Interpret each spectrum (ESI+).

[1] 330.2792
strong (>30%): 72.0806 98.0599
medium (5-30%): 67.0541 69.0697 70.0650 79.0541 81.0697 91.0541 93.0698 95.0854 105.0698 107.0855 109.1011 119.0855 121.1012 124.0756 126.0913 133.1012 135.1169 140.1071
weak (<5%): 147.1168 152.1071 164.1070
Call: Ion formula C22H36NO+; adduct and structure open. tR 741 s.
Assigned peaks: 164.1070: C10H14NO+ (loss of C12H22); 152.1071: C9H14NO+ (loss of C13H22); 147.1168: C11H15+ (loss of C11H21NO); 140.1071: C8H14NO+ (loss of C14H22); 135.1169: C10H15+ (loss of C12H21NO); 133.1012: C10H13+ (loss of C12H23NO); 126.0913: C7H12NO+; 124.0756: C7H10NO+; 121.1012: C9H13+; 119.0855: C9H11+; 109.1011: C8H13+; 107.0855: C8H11+; 105.0698: C8H9+; 98.0599: C5H8NO+; 95.0854: C7H11+; 93.0698: C7H9+; 91.0541: C7H7+; 81.0697: C6H9+; 79.0541: C6H7+; 72.0806: C4H10N+; 70.0650: C4H8N+; 69.0697: C5H9+; 67.0541: C5H7+

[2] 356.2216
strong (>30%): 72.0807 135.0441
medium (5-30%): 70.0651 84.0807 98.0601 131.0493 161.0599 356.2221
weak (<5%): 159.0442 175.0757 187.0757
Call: Ion formula C22H30NO3+; adduct and structure open. Class: Benzodioxoles. tR 743 s.
Assigned peaks: 356.2221: precursor; 187.0757: C12H11O2+ (loss of C10H19NO); 175.0757: C11H11O2+ (loss of C11H19NO); 161.0599: C10H9O2+ (loss of C12H21NO); 159.0442: C10H7O2+ (loss of C12H23NO); 135.0441: C8H7O2+; 131.0493: C9H7O+; 98.0601: C5H8NO+; 84.0807: C5H10N+; 72.0807: C4H10N+; 70.0651: C4H8N+

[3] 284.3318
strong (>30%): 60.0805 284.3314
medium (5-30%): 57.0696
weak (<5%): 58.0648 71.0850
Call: Likely formula C19H42N ([M]+, ion C19H42N+). tR 727 s.
Assigned peaks: 284.3314: precursor; 71.0850: C5H11+; 60.0805: C3H10N+; 58.0648: C3H8N+; 57.0696: C4H9+
Structure candidates for C19H42N [M]+, most likely first: cetrimonium, CCCCCCCCCCCCCCCC[N+](C)(C)C (0.18); something else (0.82)

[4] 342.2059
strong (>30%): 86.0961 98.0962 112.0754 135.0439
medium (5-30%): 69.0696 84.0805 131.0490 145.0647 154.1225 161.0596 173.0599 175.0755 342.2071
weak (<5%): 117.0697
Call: C21H27NO3, seen as [M+H]+. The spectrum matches Pipernonaline, O=C(C=CCCCCC=Cc1ccc2c(c1)OCO2)N1CCCCC1 (MSI level 2). Class: Organoheterocyclic compounds / Benzodioxoles. tR 719 s.
Assigned peaks: 342.2071: precursor; 175.0755: C11H11O2+ (piece *CCC=Cc1ccc2c(c1)OCO2); 173.0599: C11H9O2+ (loss of C10H19NO); 161.0596: C10H9O2+ (piece *CC=Cc1ccc2c(c1)OCO2); 154.1225: C9H16NO+ (piece *CC=CC(=O)N1CCCCC1); 145.0647: C10H9O+ (loss of C11H19NO2); 135.0439: C8H7O2+; 131.0490: C9H7O+; 112.0754: C6H10NO+ (piece *C(=O)N1CCCCC1); 98.0962: C6H12N+; 86.0961: C5H12N+ (piece *N1CCCCC1); 84.0805: C5H10N+ tetrahydropyridinium (piperidine type); 69.0696: C5H9+

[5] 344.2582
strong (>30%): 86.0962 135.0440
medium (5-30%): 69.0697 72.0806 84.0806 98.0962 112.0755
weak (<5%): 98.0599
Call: Ion formula C22H34NO2+; adduct and structure open. This ion alone may not settle the call. tR 737 s.
Assigned peaks: 135.0440: C8H7O2+; 112.0755: C6H10NO+; 98.0962: C6H12N+; 98.0599: C5H8NO+; 86.0962: C5H12N+; 84.0806: C5H10N+; 72.0806: C4H10N+; 69.0697: C5H9+

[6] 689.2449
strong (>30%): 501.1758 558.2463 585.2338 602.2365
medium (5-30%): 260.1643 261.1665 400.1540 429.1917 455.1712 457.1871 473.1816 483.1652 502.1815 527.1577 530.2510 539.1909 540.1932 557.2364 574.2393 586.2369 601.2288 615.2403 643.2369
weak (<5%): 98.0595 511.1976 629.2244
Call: No annotation. tR 731 s.

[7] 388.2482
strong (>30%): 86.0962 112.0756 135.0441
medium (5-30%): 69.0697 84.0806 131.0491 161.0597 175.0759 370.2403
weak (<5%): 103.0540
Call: Likely formula C23H33NO4 ([M+H]+, ion C23H34NO4+). Class: Benzodioxoles. tR 719 s.
Assigned peaks: 175.0759: C11H11O2+; 161.0597: C10H9O2+; 135.0441: C8H7O2+; 131.0491: C9H7O+; 112.0756: C6H10NO+; 103.0540: C8H7+; 86.0962: C5H12N+; 84.0806: C5H10N+; 69.0697: C5H9+

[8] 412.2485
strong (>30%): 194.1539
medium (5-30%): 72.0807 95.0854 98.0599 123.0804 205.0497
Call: Tentative composition C25H34NO4+. tR 740 s.
Assigned peaks: 205.0497: C11H9O4+; 194.1539: C12H20NO+; 123.0804: C8H11O+; 98.0599: C5H8NO+; 95.0854: C7H11+; 72.0807: C4H10N+

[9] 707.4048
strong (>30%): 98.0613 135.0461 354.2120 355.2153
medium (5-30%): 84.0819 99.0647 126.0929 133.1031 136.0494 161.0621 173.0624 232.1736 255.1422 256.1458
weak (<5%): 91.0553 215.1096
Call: Unassigned. tR 720 s.

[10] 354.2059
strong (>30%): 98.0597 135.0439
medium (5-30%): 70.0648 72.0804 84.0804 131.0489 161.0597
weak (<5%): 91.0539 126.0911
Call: Ion formula C22H28NO3+; adduct and structure open. Class: Benzodioxoles. tR 720 s.
Assigned peaks: 161.0597: C10H9O2+ (loss of C12H19NO); 135.0439: C8H7O2+; 131.0489: C9H7O+; 126.0911: C7H12NO+; 98.0597: C5H8NO+; 91.0539: C7H7+; 84.0804: C5H10N+; 72.0804: C4H10N+; 70.0648: C4H8N+

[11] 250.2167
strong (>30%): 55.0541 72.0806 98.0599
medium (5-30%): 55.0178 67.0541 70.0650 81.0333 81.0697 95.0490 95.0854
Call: Likely formula C16H27NO ([M+H]+, ion C16H28NO+). tR 747 s.
Assigned peaks: 98.0599: C5H8NO+ (loss of C11H20); 95.0854: C7H11+ (loss of C9H17NO); 95.0490: C6H7O+ (loss of C10H21N); 81.0697: C6H9+ (loss of C10H19NO); 81.0333: C5H5O+ (loss of C11H23N); 72.0806: C4H10N+ (loss of C12H18O); 70.0650: C4H8N+ (loss of C12H20O); 67.0541: C5H7+ (loss of C11H21NO); 55.0541: C4H7+ (loss of C12H21NO); 55.0178: C3H3O+ (loss of C13H25N)

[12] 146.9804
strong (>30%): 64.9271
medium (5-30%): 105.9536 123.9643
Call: Unknown. tR 745 s.

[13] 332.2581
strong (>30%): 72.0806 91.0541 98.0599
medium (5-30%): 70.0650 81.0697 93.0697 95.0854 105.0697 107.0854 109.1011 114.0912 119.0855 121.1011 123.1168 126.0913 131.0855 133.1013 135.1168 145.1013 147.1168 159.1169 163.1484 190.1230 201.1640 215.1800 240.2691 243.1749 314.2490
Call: Ion formula C21H34NO2+; adduct and structure open. tR 718 s.
Assigned peaks: 243.1749: C17H23O+ (loss of C4H11NO); 215.1800: C16H23+ (loss of C5H11NO2); 201.1640: C15H21+ (loss of C6H13NO2); 190.1230: C12H16NO+ (loss of C9H18O); 163.1484: C12H19+ (loss of C9H15NO2); 159.1169: C12H15+ (loss of C9H19NO2); 147.1168: C11H15+ (loss of C10H19NO2); 145.1013: C11H13+ (loss of C10H21NO2); 135.1168: C10H15+ (loss of C11H19NO2); 133.1013: C10H13+ (loss of C11H21NO2); 131.0855: C10H11+; 126.0913: C7H12NO+; 123.1168: C9H15+; 121.1011: C9H13+; 119.0855: C9H11+; 114.0912: C6H12NO+; 109.1011: C8H13+; 107.0854: C8H11+; 105.0697: C8H9+; 98.0599: C5H8NO+; 95.0854: C7H11+; 93.0697: C7H9+; 91.0541: C7H7+; 81.0697: C6H9+; 72.0806: C4H10N+; 70.0650: C4H8N+

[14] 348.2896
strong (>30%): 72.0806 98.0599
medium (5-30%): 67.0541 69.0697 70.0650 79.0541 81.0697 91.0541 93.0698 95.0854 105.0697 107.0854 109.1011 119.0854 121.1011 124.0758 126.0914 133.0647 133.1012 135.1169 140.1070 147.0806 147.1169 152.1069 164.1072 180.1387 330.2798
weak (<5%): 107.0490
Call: Ion formula C22H38NO2+; adduct and structure open. tR 746 s.
Assigned peaks: 330.2798: C22H36NO+ (loss of H2O); 180.1387: C11H18NO+ (loss of C11H20O); 164.1072: C10H14NO+ (loss of C12H24O); 152.1069: C9H14NO+ (loss of C13H24O); 147.1169: C11H15+; 147.0806: C10H11O+; 140.1070: C8H14NO+; 135.1169: C10H15+; 133.1012: C10H13+; 133.0647: C9H9O+; 126.0914: C7H12NO+; 124.0758: C7H10NO+; 121.1011: C9H13+; 119.0854: C9H11+; 109.1011: C8H13+; 107.0854: C8H11+; 107.0490: C7H7O+; 105.0697: C8H9+; 98.0599: C5H8NO+; 95.0854: C7H11+; 93.0698: C7H9+; 91.0541: C7H7+; 81.0697: C6H9+; 79.0541: C6H7+; 72.0806: C4H10N+; 70.0650: C4H8N+; 69.0697: C5H9+; 67.0541: C5H7+

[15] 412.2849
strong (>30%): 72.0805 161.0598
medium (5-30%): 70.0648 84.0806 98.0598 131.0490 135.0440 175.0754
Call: Ion formula C26H38NO3+; adduct and structure open. Class: Benzodioxoles. tR 728 s.
Assigned peaks: 175.0754: C11H11O2+; 161.0598: C10H9O2+; 135.0440: C8H7O2+; 131.0490: C9H7O+; 98.0598: C5H8NO+; 84.0806: C5H10N+; 72.0805: C4H10N+; 70.0648: C4H8N+

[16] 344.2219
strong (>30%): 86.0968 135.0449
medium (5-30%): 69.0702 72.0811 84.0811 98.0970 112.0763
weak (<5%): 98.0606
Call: Putatively Piperolein B (C21H29NO3, [M+H]+): O=C(CCCCCCC=Cc1ccc2c(c1)OCO2)N1CCCCC1. Belongs to Organoheterocyclic compounds / Benzodioxoles. tR 737 s.
Assigned peaks: 135.0449: C8H7O2+; 112.0763: C6H10NO+ (piece *C(=O)N1CCCCC1); 98.0970: C6H12N+; 86.0968: C5H12N+ (piece *N1CCCCC1); 84.0811: C5H10N+ tetrahydropyridinium (piperidine type); 69.0702: C5H9+

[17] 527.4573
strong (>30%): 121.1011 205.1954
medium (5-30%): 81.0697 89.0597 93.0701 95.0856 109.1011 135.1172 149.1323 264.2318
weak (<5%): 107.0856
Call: Tentative composition C34H59N2O2+. tR 725 s.
Assigned peaks: 264.2318: C17H30NO+; 205.1954: C15H25+; 149.1323: C11H17+; 135.1172: C10H15+; 121.1011: C9H13+; 109.1011: C8H13+; 107.0856: C8H11+; 95.0856: C7H11+; 93.0701: C7H9+; 81.0697: C6H9+
Structure candidates for C17H29NO [2M+H]+, most likely first: CC(=O)NC1(C)CCC(C(C)=CC=CC(C)C)CC1 (0.06); CC(=O)NC12CCCC(C)(CCC3C1CC3(C)C)C2 (0.04); something else (0.90)

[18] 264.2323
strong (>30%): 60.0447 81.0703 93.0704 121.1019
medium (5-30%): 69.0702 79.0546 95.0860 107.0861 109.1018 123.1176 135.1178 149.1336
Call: Ion formula C17H30NO+; adduct and structure open. Class: Prenol lipids. tR 724 s.
Assigned peaks: 123.1176: C9H15+ (loss of C8H15NO); 121.1019: C9H13+ (loss of C8H17NO); 109.1018: C8H13+ (loss of C9H17NO); 107.0861: C8H11+ (loss of C9H19NO); 95.0860: C7H11+ (loss of C10H19NO); 93.0704: C7H9+ (loss of C10H21NO); 81.0703: C6H9+ (loss of C11H21NO); 79.0546: C6H7+ (loss of C11H23NO); 69.0702: C5H9+ (loss of C12H21NO); 60.0447: C2H6NO+
Structure candidates for C17H29NO [M+H]+, most likely first: CC(=O)NC1(C)CCC(C(C)=CC=CC(C)C)CC1 (0.16); CC(=O)NC(C)(CCC=C(C)C)C1CC=C(C)CC1 (in silico) (0.06); CC(=O)NC12CCCC(C)(CCC3C1CC3(C)C)C2 (0.04); something else (0.74)

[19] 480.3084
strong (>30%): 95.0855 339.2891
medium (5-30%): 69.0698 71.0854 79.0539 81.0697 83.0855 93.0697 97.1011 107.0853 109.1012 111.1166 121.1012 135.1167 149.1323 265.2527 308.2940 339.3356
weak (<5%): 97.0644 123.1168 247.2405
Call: lysophosphatidylethanolamine; LPE 18:1; C23H46NO7P; [M+H]+. tR 745 s.
Assigned peaks: 339.2891: C21H39O3+ (loss of C2H8NO4P); 308.2940: C20H38NO+ (loss of C3H9O6P); 265.2527: C18H33O+; 149.1323: C11H17+; 135.1167: C10H15+; 123.1168: C9H15+; 121.1012: C9H13+; 111.1166: C8H15+; 109.1012: C8H13+; 107.0853: C8H11+; 97.1011: C7H13+; 97.0644: C6H9O+; 95.0855: C7H11+; 93.0697: C7H9+; 83.0855: C6H11+; 81.0697: C6H9+; 79.0539: C6H7+; 71.0854: C5H11+; 69.0698: C5H9+

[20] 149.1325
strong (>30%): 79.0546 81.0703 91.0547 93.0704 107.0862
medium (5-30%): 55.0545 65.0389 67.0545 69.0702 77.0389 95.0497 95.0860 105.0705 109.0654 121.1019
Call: Ion formula C11H17+; adduct and structure open. tR 746 s.
Assigned peaks: 121.1019: C9H13+ (loss of C2H4); 107.0862: C8H11+ (loss of C3H6); 105.0705: C8H9+ (loss of C3H8); 95.0860: C7H11+ (loss of C4H6); 93.0704: C7H9+ (loss of C4H8); 91.0547: C7H7+ (loss of C4H10); 81.0703: C6H9+ (loss of C5H8); 79.0546: C6H7+ (loss of C5H10); 77.0389: C6H5+ (loss of C5H12); 69.0702: C5H9+ (loss of C6H8); 67.0545: C5H7+ (loss of C6H10); 65.0389: C5H5+ (loss of C6H12); 55.0545: C4H7+ (loss of C7H10)

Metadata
Organism or sample type: Piper
Instrument: Orbitrap ID-X
Preparation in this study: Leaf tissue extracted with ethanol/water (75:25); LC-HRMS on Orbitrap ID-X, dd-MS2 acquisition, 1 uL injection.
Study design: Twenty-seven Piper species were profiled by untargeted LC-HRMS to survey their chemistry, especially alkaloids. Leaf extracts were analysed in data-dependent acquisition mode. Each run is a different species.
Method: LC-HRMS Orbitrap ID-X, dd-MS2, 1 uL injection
Material: leaf
Extract: ethanol/water 75:25
Data set: Piper Plants LC-HRMS Screening
